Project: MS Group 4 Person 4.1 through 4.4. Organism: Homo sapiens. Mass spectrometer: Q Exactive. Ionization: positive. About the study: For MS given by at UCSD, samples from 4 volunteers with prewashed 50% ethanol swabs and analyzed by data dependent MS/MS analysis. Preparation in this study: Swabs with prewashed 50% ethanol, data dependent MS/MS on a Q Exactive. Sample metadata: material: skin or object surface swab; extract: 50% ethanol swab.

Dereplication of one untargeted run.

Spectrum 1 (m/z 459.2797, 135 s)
high (>25%): [89.0602 [C4H9O2+], 133.0860]
mid (5-25%): [87.0446 [C4H7O2+], 177.1120]
low (<5%): [90.0635, 131.0704 [C6H11O3+], 134.0893]
Interpretation: Formula C20H42O11, ion [M+H]+. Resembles decaethylene glycol (OCCOCCOCCOCCOCCOCCOCCOCCOCCOCCO) but not peak for peak; possibly an isomer.

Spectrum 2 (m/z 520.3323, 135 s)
high (>25%): [89.0602 [C4H9O2+], 133.0860]
mid (5-25%): [87.0446 [C4H7O2+], 90.0634, 134.0892, 177.1120, 211.0964, 459.2794, 460.2830]
low (<5%): [221.1383 [C10H21O5+]]
Interpretation: Level 3: C22H46O12 | [M+NH4]+ | undecaethylene glycol or isomer | OCCOCCOCCOCCOCCOCCOCCOCCOCCOCCOCCO

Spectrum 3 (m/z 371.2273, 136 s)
high (>25%): [89.0602 [C4H9O2+], 133.0860]
mid (5-25%): [87.0446 [C4H7O2+], 177.1121, 371.2275 [C16H35O9+ (precursor)]]
low (<5%): [90.0635, 103.0757, 107.0706, 134.0893, 327.2012]
Interpretation: [M+H]+ of C16H34O9: Octaethylene glycol, OCCOCCOCCOCCOCCOCCOCCOCCO.
Chance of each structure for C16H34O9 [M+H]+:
Octaethylene glycol, OCCOCCOCCOCCOCCOCCOCCOCCO: 0.92
something else: 0.08

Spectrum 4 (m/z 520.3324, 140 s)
high (>25%): [89.0602 [C4H9O2+], 133.0860]
mid (5-25%): [87.0446 [C4H7O2+], 134.0893, 177.1121, 503.3058 [C22H47O12+ loss of NH3]]
low (<5%): [90.0635, 131.0704 [C6H11O3+], 221.1381 [C10H21O5+], 504.3096]
Interpretation: Level 2: undecaethylene glycol | C22H46O12 | [M+NH4]+ | OCCOCCOCCOCCOCCOCCOCCOCCOCCOCCOCCO A positional isomer or stereoisomer could give the same spectrum.

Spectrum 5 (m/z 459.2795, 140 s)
high (>25%): [89.0602 [C4H9O2+], 133.0860]
mid (5-25%): [87.0446 [C4H7O2+], 90.0635, 177.1121]
low (<5%): [131.0704 [C6H11O3+], 134.0893]
Interpretation: C20H42O11, [M+H]+: decaethylene glycol or an isomer (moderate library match). OCCOCCOCCOCCOCCOCCOCCOCCOCCOCCO

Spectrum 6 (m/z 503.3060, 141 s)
high (>25%): [89.0602 [C4H9O2+], 133.0860]
mid (5-25%): [87.0446 [C4H7O2+], 177.1121]
low (<5%): [90.0635, 131.0703 [C6H11O3+], 134.0894]
Interpretation: Neutral formula C22H46O12 ([M+H]+); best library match undecaethylene glycol, SMILES OCCOCCOCCOCCOCCOCCOCCOCCOCCOCCOCCO.

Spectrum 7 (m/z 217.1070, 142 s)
high (>25%): [111.0443 [C6H7O2+], 155.0702 [C8H11O3+ loss of C2H6O2], 173.0808 [C8H13O4+ loss of C2H4O], 217.1070 [C10H17O5+ (precursor)]]
mid (5-25%): [83.0497 [C5H7O+], 89.0602 [C4H9O2+], 101.0601 [C5H9O2+], 129.0547 [C6H9O3+ loss of C4H8O2], 174.0839, 199.0964 [C10H15O4+ loss of H2O]]
Interpretation: Ion formula C10H17O5+; adduct and structure open.

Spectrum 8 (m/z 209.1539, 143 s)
high (>25%): [93.0704 [C7H9+], 99.0445 [C5H7O2+], 99.0808 [C6H11O+], 123.0807 [C8H11O+ loss of C5H10O], 125.0963 [C8H13O+ loss of C5H8O], 133.1012, 151.1118 [C10H15O+ loss of C3H6O], 153.0910 [C9H13O2+ loss of C4H8], 173.1325 [C13H17+ loss of 2 H2O], 209.1537 [C13H21O2+ (precursor)]]
Interpretation: Ion formula C13H21O2+; adduct and structure open.

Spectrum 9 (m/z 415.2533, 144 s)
high (>25%): [89.0603 [C4H9O2+], 133.0860]
mid (5-25%): [87.0446 [C4H7O2+], 177.1122]
low (<5%): [90.0635, 107.0706 [C4H11O3+], 134.0894, 135.0206, 289.0368, 371.2271 [C16H35O9+ loss of C2H4O]]
Interpretation: C18H38O10, [M+H]+: Nonaethylene glycol or an isomer (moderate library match). OCCOCCOCCOCCOCCOCCOCCOCCOCCO

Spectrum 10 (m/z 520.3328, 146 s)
high (>25%): [89.0602 [C4H9O2+], 133.0860]
mid (5-25%): [87.0446 [C4H7O2+], 134.0894, 177.1120, 503.3055 [C22H47O12+ loss of NH3]]
low (<5%): [90.0635, 131.0704 [C6H11O3+], 221.1385 [C10H21O5+], 504.3091]
Interpretation: Neutral formula C22H46O12 ([M+NH4]+); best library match undecaethylene glycol, SMILES OCCOCCOCCOCCOCCOCCOCCOCCOCCOCCOCCO.

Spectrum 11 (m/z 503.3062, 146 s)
high (>25%): [89.0602 [C4H9O2+], 133.0860]
mid (5-25%): [87.0446 [C4H7O2+], 90.0635, 177.1121]
low (<5%): [99.0444, 131.0705 [C6H11O3+], 134.0893, 221.1385 [C10H21O5+]]
Interpretation: Putatively undecaethylene glycol (C22H46O12, [M+H]+): OCCOCCOCCOCCOCCOCCOCCOCCOCCOCCOCCO

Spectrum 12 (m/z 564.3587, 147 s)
high (>25%): [89.0602 [C4H9O2+], 133.0859]
mid (5-25%): [87.0446 [C4H7O2+], 134.0893, 177.1120, 547.3320 [C24H51O13+ loss of NH3]]
low (<5%): [90.0634, 131.0703 [C6H11O3+], 221.1383 [C10H21O5+], 548.3359]
Interpretation: Putatively dodecaethylene glycol (C24H50O13, [M+NH4]+): OCCOCCOCCOCCOCCOCCOCCOCCOCCOCCOCCOCCO Stereochemistry is not determined.

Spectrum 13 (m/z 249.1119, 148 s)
high (>25%): [249.1120 [C14H17O4+ (precursor)]]
mid (5-25%): [129.0701 [C10H9+], 131.0856 [C10H11+], 159.0804 [C11H11O+ loss of C3H6O3], 161.0961 [C11H13O+ loss of C3H4O3], 187.0753 [C12H11O2+ loss of C2H6O2], 189.0910 [C12H13O2+ loss of C2H4O2], 204.0781 [C12H12O3+•], 231.1014 [C14H15O3+ loss of H2O]]
low (<5%): [157.0648 [C11H9O+ loss of C3H8O3]]
Interpretation: Ion formula C14H17O4+; adduct and structure open.

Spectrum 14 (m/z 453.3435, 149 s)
high (>25%): [100.1125 [C6H14N+], 209.1648 [C12H21N2O+], 435.3328 [C24H43N4O3+ loss of H2O], 453.3433 [C24H45N4O4+ (precursor)]]
mid (5-25%): [182.1539 [C11H20NO+], 210.1491 [C12H20NO2+], 226.1913 [C12H24N3O+], 326.2799 [C18H36N3O2+], 336.2274 [C18H30N3O3+], 436.3359]
Interpretation: Ion formula C24H45N4O4+; adduct and structure open.

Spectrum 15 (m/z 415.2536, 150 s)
high (>25%): [89.0602 [C4H9O2+], 133.0860]
mid (5-25%): [87.0446 [C4H7O2+], 90.0635, 177.1121]
low (<5%): [107.0707 [C4H11O3+], 134.0893, 181.0494, 371.2278 [C16H35O9+ loss of C2H4O], 415.2536 [C18H39O10+ (precursor)]]
Interpretation: Level 3: C18H38O10 | [M+H]+ | Nonaethylene glycol or isomer | OCCOCCOCCOCCOCCOCCOCCOCCOCCO

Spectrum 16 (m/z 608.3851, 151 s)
high (>25%): [89.0603 [C4H9O2+], 133.0860]
mid (5-25%): [87.0446 [C4H7O2+], 177.1121, 591.3584]
low (<5%): [90.0635, 131.0704, 134.0893, 175.0964, 221.1383 [C10H21O5+]]
Interpretation: HO-PEG13-OH, C26H54O14, [M+NH4]+, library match (level 2). SMILES OCCOCCOCCOCCOCCOCCOCCOCCOCCOCCOCCOCCOCCO Regioisomers cannot be ruled out by MS2.

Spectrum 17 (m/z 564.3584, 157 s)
high (>25%): [89.0603 [C4H9O2+], 133.0860]
mid (5-25%): [87.0446 [C4H7O2+], 90.0635, 177.1122, 547.3320 [C24H51O13+ loss of NH3], 548.4197]
low (<5%): [131.0703 [C6H11O3+], 134.0894, 209.1647]
Interpretation: Level 3: C24H50O13 | [M+NH4]+ | dodecaethylene glycol or isomer | OCCOCCOCCOCCOCCOCCOCCOCCOCCOCCOCCOCCO

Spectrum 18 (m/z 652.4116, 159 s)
high (>25%): [89.0603 [C4H9O2+], 133.0860]
mid (5-25%): [87.0446 [C4H7O2+], 90.0635, 134.0894, 177.1122, 635.3849 [C28H59O15+ loss of NH3]]
low (<5%): [131.0705 [C6H11O3+], 175.0964 [C8H15O4+], 221.1385 [C10H21O5+]]
Interpretation: C28H58O15, [M+NH4]+: HO-PEG14-OH or an isomer (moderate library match). OCCOCCOCCOCCOCCOCCOCCOCCOCCOCCOCCOCCOCCOCCO

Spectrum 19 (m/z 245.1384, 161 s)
high (>25%): [97.1016 [C7H13+], 125.0963 [C8H13O+], 189.1121 [C9H17O4+ loss of C3H4O], 227.1276 [C12H19O4+ loss of H2O], 245.1382 [C12H21O5+ (precursor)]]
mid (5-25%): [83.0861 [C6H11+], 107.0859 [C8H11+], 171.1015 [C9H15O3+ loss of C3H6O2], 190.1155, 198.1852]
Interpretation: Ion formula C12H21O5+; adduct and structure open.

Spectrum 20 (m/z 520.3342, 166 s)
high (>25%): [89.0602 [C4H9O2+], 133.0860]
mid (5-25%): [87.0446 [C4H7O2+], 90.0635, 134.0892, 177.1122, 503.3065 [C22H47O12+ loss of NH3]]
low (<5%): [131.0704 [C6H11O3+], 145.0860, 221.1380 [C10H21O5+]]
Interpretation: Putatively undecaethylene glycol (C22H46O12, [M+NH4]+): OCCOCCOCCOCCOCCOCCOCCOCCOCCOCCOCCO

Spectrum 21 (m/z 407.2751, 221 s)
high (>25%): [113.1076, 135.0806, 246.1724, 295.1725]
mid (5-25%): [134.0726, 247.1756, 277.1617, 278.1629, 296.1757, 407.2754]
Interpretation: Not annotated.

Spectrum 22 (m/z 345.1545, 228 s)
high (>25%): [155.0702 [C8H11O3+], 173.0808 [C8H13O4+], 217.1070 [C10H17O5+], 345.1541 [C16H25O8+ (precursor)]]
mid (5-25%): [83.0497 [C5H7O+], 101.0601 [C5H9O2+], 111.0443 [C6H7O2+], 156.0736, 174.0842]
low (<5%): [127.0755 [C7H11O2+]]
Interpretation: Ion formula C16H25O8+; adduct and structure open.

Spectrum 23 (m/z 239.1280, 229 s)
high (>25%): [105.0339 [C7H5O+], 163.0753 [C10H11O2+ loss of C3H8O2]]
mid (5-25%): [106.0371, 164.0787]
low (<5%): [95.0496, 117.0913 [C6H13O2+], 123.0443]
Interpretation: Ion C13H19O4+, likely [M+H]+ of C13H18O4; structure open.

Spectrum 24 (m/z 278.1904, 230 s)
high (>25%): [91.0547 [C7H7+ benzyl/tropylium], 233.1323 [C18H17+ loss of C2H7N], 278.1901 [C20H24N+ (precursor)]]
mid (5-25%): [84.0813 [C5H10N+], 105.0702 [C8H9+], 117.0701 [C9H9+], 155.0854 [C12H11+], 191.0853 [C15H11+ loss of C5H13N], 218.1088 [C17H14+•], 234.1356]
Interpretation: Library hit: Amitriptyline; C20H23N; [M+H]+; CN(C)CCC=C1c2ccccc2CCc2ccccc21.

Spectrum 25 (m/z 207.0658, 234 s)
high (>25%): [149.0598 [C9H9O2+ loss of C2H2O2], 179.0702 [C10H11O3+ loss of CO], 207.0651 [C11H11O4+ (precursor)]]
mid (5-25%): [84.9602, 119.0494 [C8H7O+ loss of C3H4O3], 121.0650 [C8H9O+ loss of C3H2O3], 147.0441 [C9H7O2+ loss of C2H4O2], 151.0754 [C9H11O2+ loss of C2O2], 164.0467 [C9H8O3+•], 177.0544 [C10H9O3+ loss of CH2O]]
Interpretation: Ion formula C11H11O4+; adduct and structure open.
Chance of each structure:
4-(hydroxymethyl)-5,7-dimethoxy-3H-2-benzofuran-1-one, COc1cc(OC)c2c(c1CO)COC2=O as [M+H-H2O]+: 0.07
5,7-dimethoxy-1-benzofuran-2-carbaldehyde, COc1cc(OC)c2oc(C=O)cc2c1 as [M+H]+: 0.04
something else: 0.89

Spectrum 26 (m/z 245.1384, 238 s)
high (>25%): [97.1016 [C7H13+], 125.0963 [C8H13O+], 189.1121 [C9H17O4+ loss of C3H4O], 245.1379 [C12H21O5+ (precursor)]]
mid (5-25%): [83.0861 [C6H11+], 107.0859 [C8H11+], 124.0871, 171.1014 [C9H15O3+ loss of C3H6O2], 190.1154, 227.1268 [C12H19O4+ loss of H2O]]
Interpretation: Ion formula C12H21O5+; adduct and structure open.

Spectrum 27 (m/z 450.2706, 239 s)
high (>25%): [97.1015 [C7H13+], 125.0962 [C8H13O+], 189.1120 [C9H17O4+], 227.1275 [C12H19O4+], 245.1381 [C12H21O5+], 415.2322 [C21H35O8+ loss of H2O + NH3]]
mid (5-25%): [171.1014 [C9H15O3+], 228.1308, 246.1414, 397.2216 [C21H33O7+ loss of 2 H2O + NH3]]
Interpretation: Ion formula probably C21H40NO9+.

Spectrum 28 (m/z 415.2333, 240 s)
high (>25%): [97.1016 [C7H13+], 125.0962 [C8H13O+], 189.1120 [C9H17O4+], 227.1275 [C12H19O4+], 415.2323 [C21H35O8+ (precursor)]]
mid (5-25%): [83.0861 [C6H11+], 107.0858 [C8H11+], 126.0995, 135.0804 [C9H11O+], 171.1014 [C9H15O3+]]
Interpretation: Ion formula C21H35O8+; adduct and structure open.

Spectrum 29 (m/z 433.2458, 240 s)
high (>25%): [97.1016 [C7H13+], 125.0962 [C8H13O+], 189.1120 [C9H17O4+], 227.1276 [C12H19O4+], 245.1382 [C12H21O5+], 415.2321 [C21H35O8+ loss of H2O]]
mid (5-25%): [171.1014 [C9H15O3+], 228.1310, 246.1416, 397.2217 [C21H33O7+ loss of 2 H2O]]
Interpretation: Ion formula probably C21H37O9+.

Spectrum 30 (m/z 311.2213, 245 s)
high (>25%): [95.0860 [C7H11+], 99.0809 [C6H11O+], 109.1015 [C8H13+], 275.2002 [C18H27O2+ loss of 2 H2O], 293.2106 [C18H29O3+ loss of H2O], 294.2144, 311.2252 [C18H31O4+ (precursor)]]
mid (5-25%): [81.0705 [C6H9+], 125.0962 [C8H13O+], 139.1117 [C9H15O+]]
Interpretation: Ion formula C18H31O4+; adduct and structure open.

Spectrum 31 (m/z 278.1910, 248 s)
high (>25%): [91.0547 [C7H7+], 105.0702 [C8H9+], 233.1325 [C18H17+ loss of C2H7N], 278.1901 [C20H24N+ (precursor)]]
mid (5-25%): [81.0705 [C6H9+], 95.0860 [C7H11+], 117.0700 [C9H9+], 149.0231, 191.0856 [C15H11+ loss of C5H13N], 234.1353]
Interpretation: Ion formula C20H24N+; adduct and structure open.

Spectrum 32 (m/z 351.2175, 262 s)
high (>25%): [107.0859 [C8H11+], 167.1066 [C10H15O2+], 243.2106 [C18H27+], 287.2001 [C19H27O2+ loss of CH2O2 + H2O], 288.2036, 333.2054 [C20H29O4+ loss of H2O], 351.2198 [C20H31O5+ (precursor)]]
mid (5-25%): [121.1015 [C9H13+], 149.0979, 173.1323 [C13H17+]]
Interpretation: Ion C20H31O5+, likely [M+H]+ of C20H30O5; structure open.

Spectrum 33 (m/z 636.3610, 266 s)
high (>25%): [89.0603 [C4H9O2+], 97.1016 [C7H13+], 125.0963 [C8H13O+], 133.0861, 189.1122 [C9H17O4+], 205.0990, 215.1277 [C11H19O4+], 227.1277 [C12H19O4+], 413.2168 [C21H33O8+], 415.2324 [C21H35O8+]]
Interpretation: Ion C30H54NO13+, likely [M+NH4]+ of C30H50O13; structure open.

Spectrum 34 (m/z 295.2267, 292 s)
high (>25%): [95.0860 [C7H11+], 133.0649 [C9H9O+], 277.2159 [C18H29O2+ loss of H2O]]
mid (5-25%): [81.0705 [C6H9+], 93.0704 [C7H9+], 99.0809 [C6H11O+], 107.0859 [C8H11+], 109.1014 [C8H13+], 121.1014 [C9H13+], 151.1117 [C10H15O+]]
Interpretation: Ion C18H31O3+, likely [M+H]+ of C18H30O3; structure open.

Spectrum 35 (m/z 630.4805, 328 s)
high (>25%): [89.0602 [C4H9O2+], 133.0860]
mid (5-25%): [85.1017 [C6H13+], 87.0446 [C4H7O2+], 95.0860 [C7H11+], 97.1016 [C7H13+], 109.1015 [C8H13+], 117.0913 [C6H13O2+], 177.1121, 227.2003 [C14H27O2+]]
Interpretation: Ion formula probably C31H68NO11+.
Chance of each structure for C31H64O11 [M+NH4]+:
CCCCCCCCCCCOCCOCCOCCOCCOCCOCCOCCOCCOCCOCCO: 0.30
CCCCCCCCCCOCC(C)OCCOCCOCCOCCOCCOCCOCCOCCOCCO (in silico): 0.04
something else: 0.66

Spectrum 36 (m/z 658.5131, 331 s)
high (>25%): [85.1017 [C6H13+], 89.0602 [C4H9O2+], 133.0860, 227.2003]
mid (5-25%): [87.0446 [C4H7O2+], 117.0912 [C6H13O2+], 177.1121, 221.1382 [C10H21O5+], 641.4846 [C33H69O11+ loss of NH3], 658.5092 [C33H72NO11+ (precursor)]]
Interpretation: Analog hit: Polidocanol | CCCCCCCCCCCCOCCOCCOCCOCCOCCOCCOCCOCCOCCO | [M+NH4]+ | delta +58.0419 | +C3H6O. That gives C33H68O11 ([M+NH4]+). Treat the relationship as a lead only.

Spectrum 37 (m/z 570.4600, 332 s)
high (>25%): [85.1017 [C6H13+], 89.0602 [C4H9O2+], 133.0860]
mid (5-25%): [87.0445 [C4H7O2+], 117.0912 [C6H13O2+], 177.1120, 227.2004, 371.2273 [C16H35O9+], 553.4307 [C29H61O9+ loss of NH3]]
low (<5%): [221.1382 [C10H21O5+]]
Interpretation: Level 3: related to the [M+NH4]+ ion of Polidocanol, CCCCCCCCCCCCOCCOCCOCCOCCOCCOCCOCCOCCOCCO, with -CH2O (-30.0106 Da). Ion C29H64NO9+, neutral C29H60O9. The formula is firmer than the structure.

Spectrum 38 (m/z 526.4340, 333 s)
high (>25%): [85.1017 [C6H13+], 89.0602, 133.0860]
mid (5-25%): [87.0446 [C4H7O2+], 177.1120, 227.2003 [C14H27O2+], 255.2315 [C16H31O2+], 327.2008 [C14H31O8+], 509.4048 [C27H57O8+ loss of NH3], 510.4086]
Interpretation: Ion C27H60NO8+, likely [M+NH4]+ of C27H56O8; structure open.
Chance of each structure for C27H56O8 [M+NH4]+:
CCCCCCCCCCCCCOCCOCCOCCOCCOCCOCCOCCO: 0.19
CCCCCCCCCCCC(C)OCCOCCOCCOCCOCCOCCOCCO (in silico): 0.10
something else: 0.71
